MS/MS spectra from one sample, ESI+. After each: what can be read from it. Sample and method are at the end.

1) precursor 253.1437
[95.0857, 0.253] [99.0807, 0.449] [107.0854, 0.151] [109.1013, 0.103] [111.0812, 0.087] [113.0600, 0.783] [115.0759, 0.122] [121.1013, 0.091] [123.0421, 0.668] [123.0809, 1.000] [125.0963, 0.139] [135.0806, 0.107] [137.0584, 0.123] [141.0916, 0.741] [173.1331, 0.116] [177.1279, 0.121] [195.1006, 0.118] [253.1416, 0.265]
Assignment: The ion is C14H21O4+. Eluted at 240 s.
Assigned peaks: 95.0857 C7H11+ | 99.0807 C6H11O+ | 107.0854 C8H11+ | 109.1013 C8H13+ | 111.0812 C7H11O+ | 113.0600 C6H9O2+ | 115.0759 C6H11O2+ | 121.1013 C9H13+ | 125.0963 C8H13O+ | 135.0806 C9H11O+ | 141.0916 C8H13O2+ | 173.1331 C13H17+ (loss of CH4O4) | 177.1279 C12H17O+ (loss of C2H4O3) | 253.1416 C14H21O4+ (precursor)

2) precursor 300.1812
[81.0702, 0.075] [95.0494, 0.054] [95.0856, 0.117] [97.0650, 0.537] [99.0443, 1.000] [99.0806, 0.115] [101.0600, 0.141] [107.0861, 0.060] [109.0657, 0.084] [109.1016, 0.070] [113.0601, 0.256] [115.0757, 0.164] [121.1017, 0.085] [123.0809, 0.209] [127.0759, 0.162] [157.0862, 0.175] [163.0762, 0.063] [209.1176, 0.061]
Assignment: The ion is C15H26NO5+. Eluted at 241 s.
Assigned peaks: 81.0702 C6H9+ | 95.0494 C6H7O+ | 95.0856 C7H11+ | 97.0650 C6H9O+ | 99.0443 C5H7O2+ | 99.0806 C6H11O+ | 101.0600 C5H9O2+ | 107.0861 C8H11+ | 109.0657 C7H9O+ | 109.1016 C8H13+ | 113.0601 C6H9O2+ | 115.0757 C6H11O2+ | 121.1017 C9H13+ | 127.0759 C7H11O2+ | 157.0862 C8H13O3+ | 163.0762 C10H11O2+ | 209.1176 C12H17O3+ (loss of C3H9NO2)

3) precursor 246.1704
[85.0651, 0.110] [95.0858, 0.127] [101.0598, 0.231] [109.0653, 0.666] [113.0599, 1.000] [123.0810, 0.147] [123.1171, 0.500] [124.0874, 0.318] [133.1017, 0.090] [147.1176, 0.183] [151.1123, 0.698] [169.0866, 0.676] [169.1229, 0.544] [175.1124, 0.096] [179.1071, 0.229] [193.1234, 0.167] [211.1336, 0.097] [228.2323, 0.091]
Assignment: C12H24NO4+; most likely C12H20O4 as [M+NH4]+. No structure assigned. Eluted at 241 s.
Assigned peaks: 85.0651 C5H9O+ | 95.0858 C7H11+ | 101.0598 C5H9O2+ | 109.0653 C7H9O+ | 113.0599 C6H9O2+ | 123.1171 C9H15+ | 133.1017 C10H13+ | 147.1176 C11H15+ (loss of CH9NO4) | 151.1123 C10H15O+ (loss of C2H9NO3) | 169.0866 C9H13O3+ (loss of C3H11NO) | 169.1229 C10H17O2+ (loss of C2H7NO2) | 175.1124 C12H15O+ (loss of H9NO3) | 179.1071 C11H15O2+ (loss of CH9NO2) | 193.1234 C12H17O2+ (loss of 2 H2O + NH3) | 211.1336 C12H19O3+ (loss of H2O + NH3)

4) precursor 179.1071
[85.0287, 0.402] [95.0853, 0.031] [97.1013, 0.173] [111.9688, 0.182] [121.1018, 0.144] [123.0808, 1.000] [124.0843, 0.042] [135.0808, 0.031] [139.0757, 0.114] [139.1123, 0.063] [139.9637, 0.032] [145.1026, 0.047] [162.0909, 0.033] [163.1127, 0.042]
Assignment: The ion is C11H15O2+. Eluted at 241 s.
Assigned peaks: 85.0287 C4H5O2+ (loss of C7H10) | 97.1013 C7H13+ (loss of C4H2O2) | 121.1018 C9H13+ (loss of C2H2O2) | 139.0757 C8H11O2+ (loss of C3H4)

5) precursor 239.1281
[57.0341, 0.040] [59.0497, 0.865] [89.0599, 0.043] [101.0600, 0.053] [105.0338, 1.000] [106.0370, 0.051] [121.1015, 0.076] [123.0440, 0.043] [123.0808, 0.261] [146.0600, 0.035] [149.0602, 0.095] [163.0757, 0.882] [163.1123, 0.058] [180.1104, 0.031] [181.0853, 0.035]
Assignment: C13H19O4+; most likely C13H18O4 as [M+H]+. No structure assigned. Class: Benzene and substituted derivatives. Eluted at 242 s.
Chance of each structure for C13H18O4 [M+H]+: 1-(2-hydroxypropoxy)propan-2-yl benzoate, CC(O)COCC(C)OC(=O)c1ccccc1, p=13% | 2-(2-hydroxypropoxy)propyl benzoate, CC(O)COC(C)COC(=O)c1ccccc1, p=4% | 1-(1-hydroxypropan-2-yloxy)propan-2-yl benzoate, CC(CO)OCC(C)OC(=O)c1ccccc1, p=3% | other, p=80%
Assigned peaks: 59.0497 C3H7O+ | 89.0599 C4H9O2+ | 101.0600 C5H9O2+ | 105.0338 C7H5O+ | 121.1015 C9H13+ | 123.0440 C7H7O2+ | 149.0602 C9H9O2+ (loss of C4H10O2) | 163.0757 C10H11O2+ (loss of C3H8O2) | 163.1123 C11H15O+ (loss of C2H4O3)

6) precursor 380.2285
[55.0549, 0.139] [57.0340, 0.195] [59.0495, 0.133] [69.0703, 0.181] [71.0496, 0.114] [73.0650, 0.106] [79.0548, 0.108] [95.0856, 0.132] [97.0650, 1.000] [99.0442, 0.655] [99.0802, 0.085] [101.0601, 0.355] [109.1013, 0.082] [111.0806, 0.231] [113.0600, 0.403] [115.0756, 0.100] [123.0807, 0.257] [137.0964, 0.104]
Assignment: C17H34NO8+; most likely C17H30O8 as [M+NH4]+. No structure assigned. Eluted at 245 s.
Assigned peaks: 55.0549 C4H7+ | 57.0340 C3H5O+ | 59.0495 C3H7O+ | 69.0703 C5H9+ | 71.0496 C4H7O+ | 73.0650 C4H9O+ | 79.0548 C6H7+ | 95.0856 C7H11+ | 97.0650 C6H9O+ | 99.0442 C5H7O2+ | 99.0802 C6H11O+ | 101.0601 C5H9O2+ | 109.1013 C8H13+ | 111.0806 C7H11O+ | 113.0600 C6H9O2+ | 115.0756 C6H11O2+ | 137.0964 C9H13O+

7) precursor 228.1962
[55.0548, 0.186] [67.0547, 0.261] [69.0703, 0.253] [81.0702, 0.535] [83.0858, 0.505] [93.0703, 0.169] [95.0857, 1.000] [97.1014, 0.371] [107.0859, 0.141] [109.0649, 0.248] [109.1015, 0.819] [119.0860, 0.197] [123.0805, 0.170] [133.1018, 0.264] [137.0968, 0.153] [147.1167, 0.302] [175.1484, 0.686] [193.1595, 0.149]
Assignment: The ion is C13H26NO2+. Class: Fatty Acyls. Eluted at 255 s.
Assigned peaks: 55.0548 C4H7+ | 67.0547 C5H7+ | 69.0703 C5H9+ | 81.0702 C6H9+ | 83.0858 C6H11+ | 93.0703 C7H9+ | 95.0857 C7H11+ | 97.1014 C7H13+ | 107.0859 C8H11+ | 109.0649 C7H9O+ | 109.1015 C8H13+ | 119.0860 C9H11+ | 133.1018 C10H13+ (loss of C3H13NO2) | 147.1167 C11H15+ (loss of C2H11NO2) | 175.1484 C13H19+ (loss of 2 H2O + NH3) | 193.1595 C13H21O+ (loss of H2O + NH3)

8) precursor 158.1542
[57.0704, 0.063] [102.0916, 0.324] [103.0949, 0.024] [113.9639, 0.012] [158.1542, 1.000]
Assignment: C9H20NO+; most likely C9H19NO as [M+H]+. No structure assigned. Eluted at 256 s.
Assigned peaks: 57.0704 C4H9+ | 102.0916 C5H12NO+ (loss of C4H8) | 158.1542 C9H20NO+ (precursor)

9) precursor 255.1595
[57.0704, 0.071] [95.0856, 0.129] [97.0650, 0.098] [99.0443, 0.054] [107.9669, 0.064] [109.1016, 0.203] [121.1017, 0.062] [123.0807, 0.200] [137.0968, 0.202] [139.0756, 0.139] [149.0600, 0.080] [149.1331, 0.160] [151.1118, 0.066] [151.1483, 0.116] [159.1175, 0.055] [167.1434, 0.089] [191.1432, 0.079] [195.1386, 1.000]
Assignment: C14H23O4+; most likely C14H22O4 as [M+H]+. No structure assigned. Eluted at 264 s.
Assigned peaks: 57.0704 C4H9+ | 95.0856 C7H11+ | 97.0650 C6H9O+ | 99.0443 C5H7O2+ | 109.1016 C8H13+ | 121.1017 C9H13+ | 137.0968 C9H13O+ | 139.0756 C8H11O2+ | 149.1331 C11H17+ | 151.1118 C10H15O+ | 151.1483 C11H19+ | 159.1175 C12H15+ (loss of C2H8O4) | 167.1434 C11H19O+ (loss of C3H4O3) | 191.1432 C13H19O+ (loss of CH2O2 + H2O) | 195.1386 C12H19O2+ (loss of C2H4O2)

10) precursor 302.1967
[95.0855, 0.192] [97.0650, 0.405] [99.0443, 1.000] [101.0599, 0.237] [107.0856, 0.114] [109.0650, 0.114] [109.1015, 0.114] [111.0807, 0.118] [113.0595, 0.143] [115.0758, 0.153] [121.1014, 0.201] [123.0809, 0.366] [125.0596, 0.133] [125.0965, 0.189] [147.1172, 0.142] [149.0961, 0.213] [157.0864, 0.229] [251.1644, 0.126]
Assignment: C15H28NO5+; most likely C15H24O5 as [M+NH4]+. No structure assigned. Eluted at 264 s.
Assigned peaks: 95.0855 C7H11+ | 97.0650 C6H9O+ | 99.0443 C5H7O2+ | 101.0599 C5H9O2+ | 107.0856 C8H11+ | 109.0650 C7H9O+ | 109.1015 C8H13+ | 111.0807 C7H11O+ | 113.0595 C6H9O2+ | 115.0758 C6H11O2+ | 121.1014 C9H13+ | 125.0596 C7H9O2+ | 125.0965 C8H13O+ | 147.1172 C11H15+ | 149.0961 C10H13O+ | 157.0864 C8H13O3+

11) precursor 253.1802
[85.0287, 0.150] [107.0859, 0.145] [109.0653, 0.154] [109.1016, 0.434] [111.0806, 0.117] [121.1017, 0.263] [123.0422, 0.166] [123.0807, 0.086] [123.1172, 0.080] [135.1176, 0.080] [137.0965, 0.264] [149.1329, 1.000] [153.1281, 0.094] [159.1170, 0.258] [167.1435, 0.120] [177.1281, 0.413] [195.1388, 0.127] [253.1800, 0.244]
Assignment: C15H25O3+; most likely C15H24O3 as [M+H]+. No structure assigned. Eluted at 265 s.
Assigned peaks: 85.0287 C4H5O2+ | 107.0859 C8H11+ | 109.0653 C7H9O+ | 109.1016 C8H13+ | 111.0806 C7H11O+ | 121.1017 C9H13+ | 123.1172 C9H15+ | 135.1176 C10H15+ | 137.0965 C9H13O+ | 149.1329 C11H17+ | 153.1281 C10H17O+ | 159.1170 C12H15+ (loss of C3H10O3) | 167.1435 C11H19O+ (loss of C4H6O2) | 177.1281 C12H17O+ (loss of C3H8O2) | 195.1388 C12H19O2+ (loss of C3H6O) | 253.1800 C15H25O3+ (precursor)

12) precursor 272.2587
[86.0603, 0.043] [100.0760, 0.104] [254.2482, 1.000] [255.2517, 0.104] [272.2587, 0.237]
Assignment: C16H34NO2+; most likely C16H33NO2 as [M+H]+. No structure assigned. Eluted at 276 s.
Chance of each structure for C16H33NO2 [M+H]+: CCCCCCCCCCCCN1CCOC(O)C1 (in silico), p=11% | other, p=89%
Assigned peaks: 86.0603 C4H8NO+ | 100.0760 C5H10NO+ | 254.2482 C16H32NO+ (loss of H2O) | 272.2587 C16H34NO2+ (precursor)

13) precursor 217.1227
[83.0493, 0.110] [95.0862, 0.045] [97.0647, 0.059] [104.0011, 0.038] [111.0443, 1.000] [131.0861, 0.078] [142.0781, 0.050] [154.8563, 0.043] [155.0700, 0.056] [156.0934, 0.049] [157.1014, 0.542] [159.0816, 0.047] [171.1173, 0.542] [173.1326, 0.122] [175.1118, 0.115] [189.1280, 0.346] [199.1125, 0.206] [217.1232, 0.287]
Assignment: The ion is C14H17O2+. Eluted at 277 s.
Assigned peaks: 83.0493 C5H7O+ | 95.0862 C7H11+ | 97.0647 C6H9O+ | 111.0443 C6H7O2+ | 131.0861 C10H11+ (loss of C4H6O2) | 157.1014 C12H13+ (loss of C2H4O2) | 159.0816 C11H11O+ (loss of C3H6O) | 171.1173 C13H15+ (loss of CH2O2) | 173.1326 C13H17+ (loss of CO2) | 175.1118 C12H15O+ (loss of C2H2O) | 189.1280 C13H17O+ (loss of CO) | 199.1125 C14H15O+ (loss of H2O) | 217.1232 C14H17O2+ (precursor)

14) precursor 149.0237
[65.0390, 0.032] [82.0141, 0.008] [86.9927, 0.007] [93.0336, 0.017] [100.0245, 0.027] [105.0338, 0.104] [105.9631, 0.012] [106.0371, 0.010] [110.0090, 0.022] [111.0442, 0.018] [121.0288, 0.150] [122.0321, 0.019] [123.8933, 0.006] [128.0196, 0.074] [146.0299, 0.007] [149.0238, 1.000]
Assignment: The ion is C8H5O3+. Eluted at 277 s.
Assigned peaks: 65.0390 C5H5+ (loss of C3O3) | 93.0336 C6H5O+ (loss of C2O2) | 105.0338 C7H5O+ (loss of CO2) | 121.0288 C7H5O2+ (loss of CO) | 149.0238 C8H5O3+ (precursor)

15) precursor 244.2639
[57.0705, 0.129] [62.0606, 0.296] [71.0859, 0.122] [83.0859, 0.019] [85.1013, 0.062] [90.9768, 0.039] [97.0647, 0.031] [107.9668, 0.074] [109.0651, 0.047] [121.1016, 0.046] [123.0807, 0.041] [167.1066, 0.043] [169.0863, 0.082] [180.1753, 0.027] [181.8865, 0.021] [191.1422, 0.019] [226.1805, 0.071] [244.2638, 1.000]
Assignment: C15H34NO+; most likely C15H33NO as [M+H]+. No structure assigned. Class: Organonitrogen compounds. Eluted at 281 s.
Chance of each structure for C15H33NO [M+H]+: 2-(tridecan-2-ylamino)ethanol, CCCCCCCCCCCC(C)NCCO, p=48% | other, p=52%
Assigned peaks: 57.0705 C4H9+ | 62.0606 C2H8NO+ | 71.0859 C5H11+ | 83.0859 C6H11+ | 85.1013 C6H13+ | 244.2638 C15H34NO+ (precursor)

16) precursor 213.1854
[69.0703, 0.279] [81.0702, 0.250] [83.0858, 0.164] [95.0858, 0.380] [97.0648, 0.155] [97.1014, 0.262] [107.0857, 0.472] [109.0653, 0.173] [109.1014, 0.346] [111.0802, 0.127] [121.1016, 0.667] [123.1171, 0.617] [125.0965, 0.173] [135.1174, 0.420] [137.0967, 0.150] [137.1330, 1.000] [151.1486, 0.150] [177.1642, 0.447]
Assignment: C13H25O2+; most likely C13H24O2 as [M+H]+. No structure assigned. Eluted at 284 s.
Assigned peaks: 69.0703 C5H9+ | 81.0702 C6H9+ | 83.0858 C6H11+ | 95.0858 C7H11+ | 97.0648 C6H9O+ | 97.1014 C7H13+ | 107.0857 C8H11+ | 109.0653 C7H9O+ | 109.1014 C8H13+ | 111.0802 C7H11O+ | 123.1171 C9H15+ (loss of C4H10O2) | 125.0965 C8H13O+ (loss of C5H12O) | 135.1174 C10H15+ (loss of C3H10O2) | 137.1330 C10H17+ (loss of C3H8O2) | 151.1486 C11H19+ (loss of C2H6O2) | 177.1642 C13H21+ (loss of 2 H2O)

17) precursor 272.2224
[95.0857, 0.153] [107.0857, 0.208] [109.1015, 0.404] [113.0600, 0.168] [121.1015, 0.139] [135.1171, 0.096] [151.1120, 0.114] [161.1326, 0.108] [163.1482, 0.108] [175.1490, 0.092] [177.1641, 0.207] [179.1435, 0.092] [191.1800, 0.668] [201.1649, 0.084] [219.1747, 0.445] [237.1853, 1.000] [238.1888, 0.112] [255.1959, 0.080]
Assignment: C15H30NO3+; most likely C15H26O3 as [M+NH4]+. No structure assigned. Eluted at 286 s.
Assigned peaks: 95.0857 C7H11+ | 107.0857 C8H11+ | 109.1015 C8H13+ | 113.0600 C6H9O2+ | 121.1015 C9H13+ | 135.1171 C10H15+ | 161.1326 C12H17+ | 163.1482 C12H19+ | 175.1490 C13H19+ (loss of C2H11NO3) | 177.1641 C13H21+ (loss of C2H9NO3) | 179.1435 C12H19O+ (loss of C3H11NO2) | 191.1800 C14H23+ (loss of CH7NO3) | 201.1649 C15H21+ (loss of H9NO3) | 219.1747 C15H23O+ (loss of 2 H2O + NH3) | 237.1853 C15H25O2+ (loss of H2O + NH3) | 255.1959 C15H27O3+ (loss of NH3)

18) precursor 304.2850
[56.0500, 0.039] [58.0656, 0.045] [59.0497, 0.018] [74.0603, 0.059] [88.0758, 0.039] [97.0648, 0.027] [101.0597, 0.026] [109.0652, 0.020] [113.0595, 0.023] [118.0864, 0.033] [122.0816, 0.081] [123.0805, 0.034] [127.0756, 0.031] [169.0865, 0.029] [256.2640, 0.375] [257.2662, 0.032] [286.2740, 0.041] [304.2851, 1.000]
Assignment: The ion is C17H38NO3+. Class: Organonitrogen compounds. Eluted at 289 s.
Assigned peaks: 56.0500 C3H6N+ | 58.0656 C3H8N+ | 59.0497 C3H7O+ | 74.0603 C3H8NO+ | 88.0758 C4H10NO+ | 97.0648 C6H9O+ | 101.0597 C5H9O2+ | 109.0652 C7H9O+ | 113.0595 C6H9O2+ | 118.0864 C5H12NO2+ | 122.0816 C4H12NO3+ | 127.0756 C7H11O2+ | 256.2640 C16H34NO+ (loss of CH4O2) | 286.2740 C17H36NO2+ (loss of H2O) | 304.2851 C17H38NO3+ (precursor)

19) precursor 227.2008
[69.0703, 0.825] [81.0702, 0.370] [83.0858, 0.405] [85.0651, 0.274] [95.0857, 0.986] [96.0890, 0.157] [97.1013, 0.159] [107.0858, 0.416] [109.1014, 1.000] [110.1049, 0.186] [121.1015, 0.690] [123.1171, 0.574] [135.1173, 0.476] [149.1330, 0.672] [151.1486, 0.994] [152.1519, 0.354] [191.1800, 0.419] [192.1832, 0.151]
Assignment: C14H27O2+; most likely C14H26O2 as [M+H]+. No structure assigned. Eluted at 306 s.
Assigned peaks: 69.0703 C5H9+ | 81.0702 C6H9+ | 83.0858 C6H11+ | 85.0651 C5H9O+ | 95.0857 C7H11+ | 97.1013 C7H13+ | 107.0858 C8H11+ | 109.1014 C8H13+ | 121.1015 C9H13+ | 123.1171 C9H15+ | 149.1330 C11H17+ (loss of C3H10O2) | 151.1486 C11H19+ (loss of C3H8O2) | 191.1800 C14H23+ (loss of 2 H2O)

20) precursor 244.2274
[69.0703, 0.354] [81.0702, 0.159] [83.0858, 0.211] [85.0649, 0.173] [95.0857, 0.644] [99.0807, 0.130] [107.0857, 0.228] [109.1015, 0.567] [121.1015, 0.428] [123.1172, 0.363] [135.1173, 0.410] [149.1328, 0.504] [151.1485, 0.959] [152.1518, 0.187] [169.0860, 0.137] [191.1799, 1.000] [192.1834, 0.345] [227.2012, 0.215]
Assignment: The ion is C14H30NO2+. Eluted at 306 s.
Assigned peaks: 69.0703 C5H9+ | 81.0702 C6H9+ | 83.0858 C6H11+ | 85.0649 C5H9O+ | 95.0857 C7H11+ | 99.0807 C6H11O+ | 107.0857 C8H11+ | 109.1015 C8H13+ | 121.1015 C9H13+ | 123.1172 C9H15+ | 149.1328 C11H17+ (loss of C3H13NO2) | 151.1485 C11H19+ (loss of C3H11NO2) | 191.1799 C14H23+ (loss of 2 H2O + NH3) | 227.2012 C14H27O2+ (loss of NH3)

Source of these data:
Acquired on: Q Exactive
Method: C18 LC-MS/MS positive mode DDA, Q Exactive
Run type: blank
Study: phase 3 300 human teeth samples
MassIVE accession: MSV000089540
